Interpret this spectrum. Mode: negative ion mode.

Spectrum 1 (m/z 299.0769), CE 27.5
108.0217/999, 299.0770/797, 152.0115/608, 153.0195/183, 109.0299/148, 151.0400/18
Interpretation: Likely formula C13H16O8 ([M-H]-, ion C13H15O8-).
Assigned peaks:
- 299.0770 C13H15O8- precursor
- 153.0195 C7H5O4- loss of C6H10O4
- 152.0115 C7H4O4-•
- 109.0299 C6H5O2- loss of C7H10O6
- 108.0217 C6H4O2-•

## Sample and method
Study organism: Coffea arabica
MS platform: Q Exactive
Title: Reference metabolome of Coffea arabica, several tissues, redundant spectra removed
